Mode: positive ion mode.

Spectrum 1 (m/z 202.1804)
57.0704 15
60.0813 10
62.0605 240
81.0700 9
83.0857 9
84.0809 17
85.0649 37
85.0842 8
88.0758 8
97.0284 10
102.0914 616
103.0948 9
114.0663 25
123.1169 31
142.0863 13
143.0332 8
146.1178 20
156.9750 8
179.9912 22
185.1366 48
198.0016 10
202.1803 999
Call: [M+H]+, C11H23NO2, CC1(C)CC(O)CC(C)(C)N1CCO, 4-Hydroxy-1-(2-hydroxyethyl)-2,2,6,6-tetramethylpiperidine [level 2]. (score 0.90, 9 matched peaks). RT 15 s.
Fragment ions: 202.1803 C11H24NO2+ (precursor); 146.1178 C7H16NO2+ loss of C4H8; 123.1169 C9H15+ loss of C2H9NO2; 102.0914 C5H12NO+ loss of C6H12O; 88.0758 C4H10NO+ loss of C7H14O; 85.0649 C5H9O+ loss of C6H15NO; 84.0809 C5H10N+ tetrahydropyridinium (piperidine type); 83.0857 C6H11+ loss of C5H13NO2; 81.0700 C6H9+ loss of C5H15NO2; 62.0605 C2H8NO+ loss of C9H16O

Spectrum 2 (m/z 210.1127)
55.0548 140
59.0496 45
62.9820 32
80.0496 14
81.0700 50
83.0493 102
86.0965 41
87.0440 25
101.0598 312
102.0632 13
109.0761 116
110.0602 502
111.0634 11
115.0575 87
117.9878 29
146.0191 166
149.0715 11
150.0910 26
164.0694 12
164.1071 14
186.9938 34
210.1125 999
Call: Composition C11H16NO3+; not identified further. (p = 0.99). RT 15 s.
Fragment ions: 210.1125 C11H16NO3+ (precursor); 150.0910 C9H12NO+ loss of C2H4O2; 110.0602 C6H8NO+ loss of C5H8O2; 101.0598 C5H9O2+ loss of C6H7NO; 87.0440 C4H7O2+ loss of C7H9NO; 86.0965 C5H12N+ loss of C6H4O3; 83.0493 C5H7O+ loss of C6H9NO2; 81.0700 C6H9+ loss of C5H7NO3; 59.0496 C3H7O+ loss of C8H9NO2; 55.0548 C4H7+ loss of C7H9NO3
Ranked candidates for C11H15NO3 [M+H]+: 5-(4-methyl-2-oxo-1-pyridinyl)pentanoic acid, Cc1ccn(CCCCC(=O)O)c(=O)c1 (6%); 5-(3-methyl-2-oxo-1-pyridinyl)pentanoic acid, Cc1cccn(CCCCC(=O)O)c1=O (4%); other (90%)

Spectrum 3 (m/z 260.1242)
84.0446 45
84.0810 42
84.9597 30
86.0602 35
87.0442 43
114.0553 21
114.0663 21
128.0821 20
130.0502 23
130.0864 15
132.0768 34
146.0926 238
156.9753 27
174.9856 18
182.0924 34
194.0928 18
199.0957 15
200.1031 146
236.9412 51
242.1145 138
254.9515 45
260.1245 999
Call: Composition C10H18N3O5+; not identified further. (p = 0.98). RT 18 s.
Fragment ions: 260.1245 C10H18N3O5+ (precursor); 242.1145 C10H16N3O4+ loss of H2O; 200.1031 C8H14N3O3+ loss of C2H4O2; 194.0928 C9H12N3O2+ loss of CH6O3; 182.0924 C8H12N3O2+ loss of C2H6O3; 146.0926 C5H12N3O2+ loss of C5H6O3; 132.0768 C4H10N3O2+ loss of C6H8O3; 130.0864 C6H12NO2+ loss of C4H6N2O3; 130.0502 C5H8NO3+ loss of C5H10N2O2; 128.0821 C5H10N3O+ loss of C5H8O4; 114.0663 C4H8N3O+ loss of C6H10O4; 114.0553 C5H8NO2+ loss of C5H10N2O3; 87.0442 C4H7O2+ loss of C6H11N3O3; 86.0602 C4H8NO+ loss of C6H10N2O4; 84.0810 C5H10N+ loss of C5H8N2O5; 84.0446 C4H6NO+ loss of C6H12N2O4

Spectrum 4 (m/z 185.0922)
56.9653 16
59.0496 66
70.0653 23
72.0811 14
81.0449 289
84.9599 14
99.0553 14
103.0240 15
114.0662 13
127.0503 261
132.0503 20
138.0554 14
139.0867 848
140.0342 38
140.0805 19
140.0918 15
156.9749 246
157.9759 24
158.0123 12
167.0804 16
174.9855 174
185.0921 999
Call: Likely formula C8H12N2O3 ([M+H]+, ion C8H13N2O3+). (p = 0.93). RT 19 s.
Fragment ions: 185.0921 C8H13N2O3+ (precursor); 140.0342 C6H6NO3+ loss of C2H7N; 139.0867 C7H11N2O+ loss of CH2O2; 127.0503 C5H7N2O2+ loss of C3H6O; 81.0449 C4H5N2+ loss of C4H8O3; 59.0496 C3H7O+ loss of C5H6N2O2

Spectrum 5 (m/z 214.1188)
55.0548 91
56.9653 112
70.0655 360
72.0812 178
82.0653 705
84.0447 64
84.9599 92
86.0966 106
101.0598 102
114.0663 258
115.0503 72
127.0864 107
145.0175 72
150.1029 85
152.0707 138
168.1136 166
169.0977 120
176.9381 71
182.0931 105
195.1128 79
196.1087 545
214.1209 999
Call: Unknown. RT 21 s.

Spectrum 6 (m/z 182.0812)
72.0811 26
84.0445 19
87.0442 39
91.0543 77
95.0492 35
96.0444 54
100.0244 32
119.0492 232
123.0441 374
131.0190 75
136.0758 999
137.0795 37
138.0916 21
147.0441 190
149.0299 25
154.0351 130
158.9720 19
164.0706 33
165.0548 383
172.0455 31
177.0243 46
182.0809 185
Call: [M+H]+, C9H11NO3, NC(Cc1ccc(O)cc1)C(=O)O, Tyrosine [level 2] A positional isomer or stereoisomer could give the same spectrum. Class: Organic acids and derivatives > Carboxylic acids and derivatives. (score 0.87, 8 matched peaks). RT 22 s.
Fragment ions: 182.0809 C9H12NO3+ (precursor); 165.0548 C9H9O3+ loss of NH3; 147.0441 C9H7O2+ loss of H2O + NH3; 136.0758 C8H10NO+ loss of CH2O2; 123.0441 C7H7O2+ loss of C2H5NO; 119.0492 C8H7O+ loss of CH5NO2; 95.0492 C6H7O+ loss of C3H5NO2; 91.0543 C7H7+ loss of C2H5NO3

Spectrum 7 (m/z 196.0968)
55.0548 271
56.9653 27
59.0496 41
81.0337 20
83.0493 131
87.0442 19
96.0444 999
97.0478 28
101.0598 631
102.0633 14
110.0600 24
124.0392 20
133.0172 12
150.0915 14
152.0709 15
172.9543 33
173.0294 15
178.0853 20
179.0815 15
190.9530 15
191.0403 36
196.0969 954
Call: Composition C10H14NO3+; not identified further. (p = 0.99). RT 22 s.
Fragment ions: 196.0969 C10H14NO3+ (precursor); 101.0598 C5H9O2+ loss of C5H5NO; 96.0444 C5H6NO+ loss of C5H8O2; 83.0493 C5H7O+ loss of C5H7NO2; 59.0496 C3H7O+ loss of C7H7NO2; 55.0548 C4H7+ loss of C6H7NO3

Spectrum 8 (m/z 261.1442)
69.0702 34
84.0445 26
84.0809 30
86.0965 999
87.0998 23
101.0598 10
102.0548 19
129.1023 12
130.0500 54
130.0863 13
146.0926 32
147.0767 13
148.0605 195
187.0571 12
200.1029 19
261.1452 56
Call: Neutral formula C11H20N2O5 ([M+H]+); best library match Leu-Glu, SMILES CC(C)CC(N)C(=O)NC(CCC(=O)O)C(=O)O. The isomer Isoleucylglutamate (CCC(C)C(N)C(=O)NC(CCC(=O)O)C(=O)O) fits about as well. Class: Organic acids and derivatives / Carboxylic acids and derivatives. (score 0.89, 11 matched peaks). RT 22 s.
Fragment ions: 261.1452 C11H21N2O5+ (precursor); 148.0605 C5H10NO4+ loss of C6H11NO; 147.0767 C5H11N2O3+ loss of C6H10O2; 130.0863 C6H12NO2+ loss of C5H9NO3; 130.0500 C5H8NO3+ loss of C6H13NO2; 129.1023 C6H13N2O+ loss of C5H8O4; 102.0548 C4H8NO2+ loss of C7H13NO3; 86.0965 C5H12N+ loss of C6H9NO5; 84.0809 C5H10N+ loss of C6H11NO5; 84.0445 C4H6NO+ loss of C7H15NO4; 69.0702 C5H9+ loss of C6H12N2O5

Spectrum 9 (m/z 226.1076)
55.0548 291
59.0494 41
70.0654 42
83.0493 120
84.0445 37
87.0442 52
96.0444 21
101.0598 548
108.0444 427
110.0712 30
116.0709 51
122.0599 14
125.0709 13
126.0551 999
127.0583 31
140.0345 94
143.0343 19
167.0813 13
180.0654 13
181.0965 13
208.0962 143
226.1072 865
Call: Likely formula C11H15NO4 ([M+H]+, ion C11H16NO4+). (p = 0.86). RT 22 s.
Fragment ions: 226.1072 C11H16NO4+ (precursor); 208.0962 C11H14NO3+ loss of H2O; 140.0345 C6H6NO3+ loss of C5H10O; 126.0551 C6H8NO2+ loss of C5H8O2; 116.0709 C5H10NO2+ loss of C6H6O2; 108.0444 C6H6NO+ loss of C5H10O3; 101.0598 C5H9O2+ loss of C6H7NO2; 87.0442 C4H7O2+ loss of C7H9NO2; 83.0493 C5H7O+ loss of C6H9NO3; 70.0654 C4H8N+ loss of C7H8O4; 59.0494 C3H7O+ loss of C8H9NO3; 55.0548 C4H7+ loss of C7H9NO4

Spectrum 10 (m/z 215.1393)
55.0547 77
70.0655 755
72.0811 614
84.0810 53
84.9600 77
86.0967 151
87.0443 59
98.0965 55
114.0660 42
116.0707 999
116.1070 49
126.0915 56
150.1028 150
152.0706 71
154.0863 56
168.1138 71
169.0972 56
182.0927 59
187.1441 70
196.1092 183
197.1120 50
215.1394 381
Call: [M+H]+ of C10H18N2O3. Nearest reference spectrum Valylproline, CC(C)C(N)C(=O)N1CCCC1C(=O)O; the fit is partial, so an isomer is as likely. (Organic acids and derivatives / Carboxylic acids and derivatives). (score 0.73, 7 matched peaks). RT 25 s.
Fragment ions: 215.1394 C10H19N2O3+ (precursor); 152.0706 C8H10NO2+ loss of C2H9NO; 116.0707 C5H10NO2+ loss of C5H9NO; 86.0967 C5H12N+ loss of C5H7NO3; 84.0810 C5H10N+ loss of C5H9NO3; 72.0811 C4H10N+ loss of C6H9NO3; 70.0655 C4H8N+ loss of C6H11NO3; 55.0547 C4H7+ loss of C6H12N2O3

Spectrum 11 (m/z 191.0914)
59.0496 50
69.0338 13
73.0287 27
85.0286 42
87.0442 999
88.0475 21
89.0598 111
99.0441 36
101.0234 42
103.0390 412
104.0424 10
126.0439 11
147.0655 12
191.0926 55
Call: Composition C8H15O5+; not identified further. (p = 0.99). RT 28 s.
Fragment ions: 191.0926 C8H15O5+ (precursor); 103.0390 C4H7O3+ loss of C4H8O2; 101.0234 C4H5O3+ loss of C4H10O2; 89.0598 C4H9O2+ loss of C4H6O3; 87.0442 C4H7O2+ loss of C4H8O3; 85.0286 C4H5O2+ loss of C4H10O3; 59.0496 C3H7O+ loss of C5H8O4
Ranked candidates for C8H14O5 [M+H]+: 2-(1,3-dioxolan-2-ylmethoxymethyl)-1,3-dioxolane, C1COC(COCC2OCCO2)O1 (19%); 2-[2-[2-(2-hydroxyethoxy)ethenoxy]ethenoxy]ethanol, OCCOC=COC=COCCO (4%); other (77%)

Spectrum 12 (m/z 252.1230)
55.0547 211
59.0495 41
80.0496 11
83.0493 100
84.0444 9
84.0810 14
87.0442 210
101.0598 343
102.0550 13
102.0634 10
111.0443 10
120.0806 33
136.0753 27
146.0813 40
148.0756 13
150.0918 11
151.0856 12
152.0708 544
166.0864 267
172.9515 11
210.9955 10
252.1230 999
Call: Composition C13H18NO4+; not identified further. (p = 1.00). RT 28 s.
Fragment ions: 252.1230 C13H18NO4+ (precursor); 166.0864 C9H12NO2+ loss of C4H6O2; 152.0708 C8H10NO2+ loss of C5H8O2; 146.0813 C6H12NO3+ loss of C7H6O; 136.0753 C8H10NO+ loss of C5H8O3; 120.0806 C8H10N+ loss of C5H8O4; 101.0598 C5H9O2+ loss of C8H9NO2; 87.0442 C4H7O2+ loss of C9H11NO2; 83.0493 C5H7O+ loss of C8H11NO3; 59.0495 C3H7O+ loss of C10H11NO3; 55.0547 C4H7+ loss of C9H11NO4

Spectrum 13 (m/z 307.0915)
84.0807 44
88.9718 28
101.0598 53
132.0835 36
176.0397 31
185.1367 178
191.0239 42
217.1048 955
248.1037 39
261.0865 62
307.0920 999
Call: Not annotated. RT 29 s.

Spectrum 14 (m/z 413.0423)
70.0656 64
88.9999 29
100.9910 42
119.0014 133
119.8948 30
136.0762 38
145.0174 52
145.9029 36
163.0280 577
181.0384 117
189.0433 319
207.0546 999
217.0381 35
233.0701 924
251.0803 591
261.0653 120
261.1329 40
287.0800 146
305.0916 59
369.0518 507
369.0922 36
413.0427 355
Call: Not annotated. RT 29 s.

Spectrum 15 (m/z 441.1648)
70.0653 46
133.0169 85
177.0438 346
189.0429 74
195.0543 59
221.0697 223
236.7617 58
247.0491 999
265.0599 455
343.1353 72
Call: No confident match or formula. RT 32 s.

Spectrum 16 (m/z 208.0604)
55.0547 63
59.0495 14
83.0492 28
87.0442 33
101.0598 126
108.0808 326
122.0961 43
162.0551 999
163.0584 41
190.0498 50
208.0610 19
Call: Likely formula C10H9NO4 ([M+H]+, ion C10H10NO4+). (p = 0.91). RT 37 s.
Fragment ions: 208.0610 C10H10NO4+ (precursor); 190.0498 C10H8NO3+ loss of H2O; 162.0551 C9H8NO2+ loss of CH2O2; 108.0808 C7H10N+ loss of C3O4; 55.0547 C4H7+ loss of C6H3NO4

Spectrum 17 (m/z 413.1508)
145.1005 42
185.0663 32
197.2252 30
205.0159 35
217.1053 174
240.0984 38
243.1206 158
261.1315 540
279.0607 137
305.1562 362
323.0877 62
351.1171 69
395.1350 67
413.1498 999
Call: No confident match or formula. RT 37 s.

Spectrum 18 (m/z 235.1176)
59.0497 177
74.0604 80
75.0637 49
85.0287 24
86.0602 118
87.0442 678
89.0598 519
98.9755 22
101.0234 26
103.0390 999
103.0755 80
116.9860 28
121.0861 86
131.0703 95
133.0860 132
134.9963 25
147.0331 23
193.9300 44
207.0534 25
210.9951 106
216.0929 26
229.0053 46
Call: Composition C10H19O6+; not identified further. (p = 0.99). RT 39 s.
Fragment ions: 131.0703 C6H11O3+ loss of C4H8O3; 121.0861 C5H13O3+ loss of C5H6O3; 103.0755 C5H11O2+ loss of C5H8O4; 103.0390 C4H7O3+ loss of C6H12O3; 89.0598 C4H9O2+ loss of C6H10O4; 87.0442 C4H7O2+ loss of C6H12O4; 59.0497 C3H7O+ loss of C7H12O5
Ranked candidates: O=C1COCCOCCOCCOCCO1 as [M+H]+ (in silico) (12%); O=C(CO)OCCOCCOCCOCCO as [M+H-H2O]+ (5%); other (83%)

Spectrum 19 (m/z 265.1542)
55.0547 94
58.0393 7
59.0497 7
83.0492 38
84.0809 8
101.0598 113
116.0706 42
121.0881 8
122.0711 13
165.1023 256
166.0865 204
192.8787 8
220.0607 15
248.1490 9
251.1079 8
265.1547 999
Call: Composition C14H21N2O3+; not identified further. (p = 0.99). RT 40 s.
Fragment ions: 265.1547 C14H21N2O3+ (precursor); 166.0865 C9H12NO2+ loss of C5H9NO; 165.1023 C9H13N2O+ loss of C5H8O2; 116.0706 C5H10NO2+ loss of C9H11NO; 101.0598 C5H9O2+ loss of C9H12N2O; 83.0492 C5H7O+ loss of C9H14N2O2; 55.0547 C4H7+

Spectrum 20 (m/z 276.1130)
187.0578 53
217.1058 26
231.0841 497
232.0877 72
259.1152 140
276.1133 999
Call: No annotation. RT 42 s.

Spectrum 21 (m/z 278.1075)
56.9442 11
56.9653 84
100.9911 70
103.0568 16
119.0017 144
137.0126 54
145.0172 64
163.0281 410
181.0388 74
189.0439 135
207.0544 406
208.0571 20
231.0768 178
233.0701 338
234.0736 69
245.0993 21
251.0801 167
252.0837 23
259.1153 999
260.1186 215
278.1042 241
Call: No confident match or formula. RT 48 s.

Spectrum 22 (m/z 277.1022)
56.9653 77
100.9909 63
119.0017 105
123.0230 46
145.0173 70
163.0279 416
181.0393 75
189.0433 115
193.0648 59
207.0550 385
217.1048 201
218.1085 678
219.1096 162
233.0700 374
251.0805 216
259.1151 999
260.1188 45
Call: Not annotated. RT 52 s.

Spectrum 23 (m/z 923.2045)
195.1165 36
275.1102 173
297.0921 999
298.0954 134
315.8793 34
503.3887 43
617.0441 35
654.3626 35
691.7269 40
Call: Unassigned. RT 54 s.

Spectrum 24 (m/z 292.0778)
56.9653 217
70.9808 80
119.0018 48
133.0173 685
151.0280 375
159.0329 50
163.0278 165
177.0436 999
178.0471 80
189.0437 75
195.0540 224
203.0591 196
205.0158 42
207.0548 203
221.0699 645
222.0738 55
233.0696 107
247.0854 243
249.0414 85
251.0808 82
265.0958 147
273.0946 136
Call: No annotation. RT 57 s.

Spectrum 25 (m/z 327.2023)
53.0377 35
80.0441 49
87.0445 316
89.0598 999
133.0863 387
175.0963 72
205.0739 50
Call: C14H30O8, seen as [M+H]+; assigned to heptaethylene glycol, OCCOCCOCCOCCOCCOCCOCCO. Likely class: Organooxygen compounds. (p = 0.91). RT 61 s.
Fragment ions: 175.0963 C8H15O4+ loss of C6H16O4; 89.0598 C4H9O2+; 87.0445 C4H7O2+
Ranked candidates for C14H30O8 [M+H]+: heptaethylene glycol, OCCOCCOCCOCCOCCOCCOCCO (91%); other (9%)

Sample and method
Sample origin: Homo sapiens
Instrument: Q Exactive
Sample: method: C18 RP-UHPLC Q Exactive positive; extract: 90% methanol; swab type: S1; material: feces
Data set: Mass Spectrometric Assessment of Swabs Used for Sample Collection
